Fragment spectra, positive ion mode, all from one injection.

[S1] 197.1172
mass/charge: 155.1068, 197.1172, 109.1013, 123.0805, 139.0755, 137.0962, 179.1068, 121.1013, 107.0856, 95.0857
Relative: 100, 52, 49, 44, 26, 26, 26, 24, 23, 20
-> Main product ions: 155.1068 C9H15O2+, 139.0755 C8H11O2+, 109.1013 C8H13+. Ion formula C11H17O3+; adduct and structure open. Confidence 0.99. Elutes at 316 s.

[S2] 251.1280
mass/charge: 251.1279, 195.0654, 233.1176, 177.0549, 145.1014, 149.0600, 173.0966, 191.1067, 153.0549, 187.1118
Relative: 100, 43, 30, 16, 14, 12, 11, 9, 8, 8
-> Likely formula C14H18O4 ([M+H]+, ion C14H19O4+). Confidence 0.92. Elutes at 301 s.

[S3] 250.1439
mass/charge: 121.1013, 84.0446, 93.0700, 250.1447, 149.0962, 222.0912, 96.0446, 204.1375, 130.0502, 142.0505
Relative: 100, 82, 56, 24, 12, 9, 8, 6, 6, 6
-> Ion formula C14H20NO3+; adduct and structure open. Confidence 1.00. Elutes at 323 s.

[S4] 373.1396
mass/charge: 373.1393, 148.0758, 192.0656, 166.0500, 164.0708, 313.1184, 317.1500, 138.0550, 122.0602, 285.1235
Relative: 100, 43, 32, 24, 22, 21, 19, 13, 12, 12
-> Tentative composition C19H21N2O6+. Confidence 0.56. Elutes at 314 s.

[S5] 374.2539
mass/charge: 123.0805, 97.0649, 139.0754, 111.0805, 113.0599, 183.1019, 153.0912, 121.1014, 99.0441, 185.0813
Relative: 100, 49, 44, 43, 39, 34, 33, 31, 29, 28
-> Likely formula C19H32O6 ([M+NH4]+, ion C19H36NO6+). Confidence 0.91. Elutes at 303 s.

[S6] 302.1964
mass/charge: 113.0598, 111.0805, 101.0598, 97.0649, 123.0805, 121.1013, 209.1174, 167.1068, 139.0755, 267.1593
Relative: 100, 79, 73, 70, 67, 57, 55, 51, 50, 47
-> Likely formula C15H24O5 ([M+NH4]+, ion C15H28NO5+). Confidence 0.95. Elutes at 306 s.

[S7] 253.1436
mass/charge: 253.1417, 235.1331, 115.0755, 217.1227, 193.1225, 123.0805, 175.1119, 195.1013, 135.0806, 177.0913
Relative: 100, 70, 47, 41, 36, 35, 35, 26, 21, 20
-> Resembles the [M+H-H2O]+ spectrum of artemisinin (CC1CCC2C(C)C(=O)OC3OC4(C)CCC1C32OO4, m/z 265.1434); the precursor differs by -C. 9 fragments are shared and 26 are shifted. That gives C14H21O4+. The scaffold is a hypothesis. Elutes at 313 s.

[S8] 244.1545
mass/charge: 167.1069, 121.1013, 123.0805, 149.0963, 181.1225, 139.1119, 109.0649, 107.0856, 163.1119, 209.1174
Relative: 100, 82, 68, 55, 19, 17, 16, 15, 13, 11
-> Fragments: 181.1225 C11H17O2+, 167.1069 C10H15O2+, 149.0963 C10H13O+. Ion formula C12H22NO4+; adduct and structure open. Confidence 1.00. Elutes at 296 s.

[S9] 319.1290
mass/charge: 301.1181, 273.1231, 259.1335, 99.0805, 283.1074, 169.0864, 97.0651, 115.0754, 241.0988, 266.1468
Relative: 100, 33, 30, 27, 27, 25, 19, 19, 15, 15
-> Fragment formulas: 301.1181 C16H17N2O4+, 273.1231 C15H17N2O3+. Tentative composition C16H19N2O5+. Confidence 0.54. Elutes at 298 s.
Structure candidates for C16H18N2O5 [M+H]+, most likely first: C=CC1=C(C)C(=O)NC1(O)C=C1NC(=O)C(CCC(=O)O)=C1C (0.08); C=CC1=C(C)C(O)(C=C2NC(=O)C(CCC(=O)O)=C2C)NC1=O (0.07); other (0.85)

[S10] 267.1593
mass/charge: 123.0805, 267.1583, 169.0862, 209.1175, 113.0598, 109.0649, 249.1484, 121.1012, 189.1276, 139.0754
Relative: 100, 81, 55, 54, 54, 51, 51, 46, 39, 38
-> Ion formula C15H23O4+; adduct and structure open. Confidence 1.00. Elutes at 320 s.

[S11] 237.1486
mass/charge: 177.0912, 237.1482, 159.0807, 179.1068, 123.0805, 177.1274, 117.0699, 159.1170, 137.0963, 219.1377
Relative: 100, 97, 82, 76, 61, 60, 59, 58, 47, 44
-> Fragments: 177.0912 C11H13O2+, 159.0807 C11H11O+. Ion formula C14H21O3+; adduct and structure open. Confidence 1.00. Elutes at 291 s.

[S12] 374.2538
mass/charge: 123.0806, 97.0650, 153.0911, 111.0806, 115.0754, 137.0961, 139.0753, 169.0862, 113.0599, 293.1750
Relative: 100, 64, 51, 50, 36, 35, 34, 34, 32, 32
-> Likely formula C19H32O6 ([M+NH4]+, ion C19H36NO6+). Confidence 0.93. Elutes at 325 s.

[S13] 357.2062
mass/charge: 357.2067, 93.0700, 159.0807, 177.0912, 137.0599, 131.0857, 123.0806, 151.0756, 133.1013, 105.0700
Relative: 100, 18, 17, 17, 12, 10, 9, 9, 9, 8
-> Ion formula C22H29O4+; adduct and structure open. Confidence 1.00. Elutes at 318 s.

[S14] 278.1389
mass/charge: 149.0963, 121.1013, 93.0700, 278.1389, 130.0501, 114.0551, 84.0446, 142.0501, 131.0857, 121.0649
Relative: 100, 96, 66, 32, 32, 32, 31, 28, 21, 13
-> Ion formula C15H20NO4+; adduct and structure open. Confidence 1.00. Elutes at 321 s.

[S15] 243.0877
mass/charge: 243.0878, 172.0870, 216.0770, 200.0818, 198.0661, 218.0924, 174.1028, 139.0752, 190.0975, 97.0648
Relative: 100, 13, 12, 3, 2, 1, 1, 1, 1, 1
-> Losses: CHN (hydrogen cyanide) to 216.0770. [M+H]+, C12H10N4O2, Oc1nc(O)c2nc3cc(C)c(C)cc3nc2n1, lumichrome [level 2]. Compound class: Pteridines and derivatives. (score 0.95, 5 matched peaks). Elutes at 309 s.

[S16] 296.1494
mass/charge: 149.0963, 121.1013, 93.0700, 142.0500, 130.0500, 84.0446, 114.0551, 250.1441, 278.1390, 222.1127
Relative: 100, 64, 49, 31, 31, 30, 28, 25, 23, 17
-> Ion formula C15H22NO5+; adduct and structure open. Confidence 1.00. Elutes at 321 s.

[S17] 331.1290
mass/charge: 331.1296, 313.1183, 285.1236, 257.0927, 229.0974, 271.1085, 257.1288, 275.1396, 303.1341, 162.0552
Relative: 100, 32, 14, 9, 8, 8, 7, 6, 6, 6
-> Ion formula C17H19N2O5+; adduct and structure open. Confidence 0.99. Elutes at 294 s.

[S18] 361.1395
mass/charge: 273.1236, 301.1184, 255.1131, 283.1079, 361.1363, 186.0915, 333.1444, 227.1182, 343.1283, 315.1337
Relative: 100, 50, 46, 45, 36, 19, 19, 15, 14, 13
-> Main product ions: 333.1444 C17H21N2O5+, 301.1184 C16H17N2O4+, 283.1079 C16H15N2O3+, 273.1236 C15H17N2O3+, 255.1131 C15H15N2O2+, 186.0915 C12H12NO+. Likely formula C18H20N2O6 ([M+H]+, ion C18H21N2O6+). Confidence 0.94. Elutes at 315 s.
Structure candidates for C18H20N2O6 [M+H]+, most likely first: CC1=C(CCC(=O)O)C(=Cc2[nH]c(C=O)c(C)c2CCC(=O)O)NC1=O (in silico) (0.09); Cc1c(-c2[nH]c(C=O)c(CCC(=O)O)c2C)[nH]c(C=O)c1CCC(=O)O (in silico) (0.03); Cc1c(C=O)[nH]c(-c2[nH]c(C=O)c(C)c2CCC(=O)O)c1CCC(=O)O (in silico) (0.03); other (0.85)

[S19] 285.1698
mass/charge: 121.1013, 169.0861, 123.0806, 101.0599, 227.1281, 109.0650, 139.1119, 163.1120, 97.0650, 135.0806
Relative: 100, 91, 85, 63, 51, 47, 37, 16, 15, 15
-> Fragments: 227.1281 C12H19O4+, 169.0861 C9H13O3+, 109.0650 C7H9O+, 101.0599 C5H9O2+. Ion formula C15H25O5+; adduct and structure open. Confidence 1.00. Elutes at 324 s.

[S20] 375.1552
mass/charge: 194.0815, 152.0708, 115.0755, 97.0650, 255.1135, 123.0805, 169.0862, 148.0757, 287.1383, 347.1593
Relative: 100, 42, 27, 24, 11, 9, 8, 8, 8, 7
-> Fragments: 194.0815 C10H12NO3+, 152.0708 C8H10NO2+, 115.0755 C6H11O2+. Likely formula C19H22N2O6 ([M+H]+, ion C19H23N2O6+). Confidence 0.82. Elutes at 316 s.

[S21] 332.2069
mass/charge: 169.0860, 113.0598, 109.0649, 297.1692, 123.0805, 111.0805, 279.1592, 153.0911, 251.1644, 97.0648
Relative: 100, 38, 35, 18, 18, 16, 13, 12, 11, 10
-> Assigned ions: 169.0860 C9H13O3+, 113.0598 C6H9O2+, 109.0649 C7H9O+. Ion formula C16H30NO6+; adduct and structure open. Confidence 0.98. Elutes at 308 s.

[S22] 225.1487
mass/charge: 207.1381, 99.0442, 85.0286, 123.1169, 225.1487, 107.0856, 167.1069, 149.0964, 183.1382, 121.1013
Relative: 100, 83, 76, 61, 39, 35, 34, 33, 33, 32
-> Likely formula C13H20O3 ([M+H]+, ion C13H21O3+). Confidence 0.84. Elutes at 304 s.

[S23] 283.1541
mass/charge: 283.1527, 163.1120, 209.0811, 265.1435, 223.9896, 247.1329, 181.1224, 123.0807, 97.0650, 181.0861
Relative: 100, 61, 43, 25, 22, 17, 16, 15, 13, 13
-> Ion formula C15H23O5+; adduct and structure open. Confidence 1.00. Elutes at 298 s.

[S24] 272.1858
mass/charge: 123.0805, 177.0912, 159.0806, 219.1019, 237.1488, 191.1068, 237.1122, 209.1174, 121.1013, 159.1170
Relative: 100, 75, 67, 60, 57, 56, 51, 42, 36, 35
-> Main product ions: 237.1488 C14H21O3+, 177.0912 C11H13O2+, 159.0806 C11H11O+. Likely formula C14H22O4 ([M+NH4]+, ion C14H26NO4+). Confidence 0.98. Elutes at 293 s.

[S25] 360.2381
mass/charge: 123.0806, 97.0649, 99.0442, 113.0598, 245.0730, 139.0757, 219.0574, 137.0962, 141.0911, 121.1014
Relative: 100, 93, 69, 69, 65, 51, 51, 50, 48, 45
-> Fragments: 141.0911 C8H13O2+, 139.0757 C8H11O2+, 113.0598 C6H9O2+, 99.0442 C5H7O2+, 97.0649 C6H9O+. Likely formula C18H30O6 ([M+NH4]+, ion C18H34NO6+). Confidence 0.95. Elutes at 319 s.

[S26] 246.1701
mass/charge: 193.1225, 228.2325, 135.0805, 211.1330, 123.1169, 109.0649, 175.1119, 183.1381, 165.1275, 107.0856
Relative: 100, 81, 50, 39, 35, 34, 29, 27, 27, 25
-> Assigned ions: 211.1330 C12H19O3+, 193.1225 C12H17O2+, 135.0805 C9H11O+. Likely formula C12H20O4 ([M+NH4]+, ion C12H24NO4+). Confidence 0.97. Elutes at 310 s.
Structure candidates for C12H20O4 [M+NH4]+, most likely first: 4-hydroxy-3,5-dimethyl-6-[(2S)-4-oxopentan-2-yl]oxan-2-one, CC(=O)CC(C)C1OC(=O)C(C)C(O)C1C (0.15); other (0.85)

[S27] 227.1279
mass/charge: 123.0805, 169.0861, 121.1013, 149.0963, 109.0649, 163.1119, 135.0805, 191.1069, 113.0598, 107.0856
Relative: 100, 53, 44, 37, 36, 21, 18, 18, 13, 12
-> Peaks explained: 169.0861 C9H13O3+, 163.1119 C11H15O+, 149.0963 C10H13O+, 109.0649 C7H9O+. Ion formula C12H19O4+; adduct and structure open. Confidence 1.00. Elutes at 295 s.

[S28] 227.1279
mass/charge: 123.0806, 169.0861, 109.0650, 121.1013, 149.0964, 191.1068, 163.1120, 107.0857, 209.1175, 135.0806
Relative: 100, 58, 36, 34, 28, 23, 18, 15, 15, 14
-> Ion formula C12H19O4+; adduct and structure open. Confidence 1.00. Elutes at 325 s.

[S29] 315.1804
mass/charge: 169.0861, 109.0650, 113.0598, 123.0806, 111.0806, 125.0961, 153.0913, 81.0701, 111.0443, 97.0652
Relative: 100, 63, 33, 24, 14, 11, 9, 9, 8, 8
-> Ion formula C16H27O6+; adduct and structure open. Confidence 0.91. Elutes at 303 s.

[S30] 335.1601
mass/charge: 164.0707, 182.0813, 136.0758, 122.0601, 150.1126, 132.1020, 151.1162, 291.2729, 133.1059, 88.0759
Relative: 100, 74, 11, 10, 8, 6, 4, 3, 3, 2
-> Ion formula C17H23N2O5+; adduct and structure open. Confidence 0.97. Elutes at 314 s.
Structure candidates for C17H22N2O5 [M+H]+, most likely first: CC(=O)c1c(C)[nH]c(C(=O)N2CC3COCCC3(C(=O)O)C2)c1C (0.18); other (0.82)

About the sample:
Organism or sample type: Pseudo-nitzschia cuspidata
Acquired on: Q Exactive
Method: Q Exactive
Treatment: jasmonic acid
Data set: 220420 PcuspJA EnvMetabOrbi
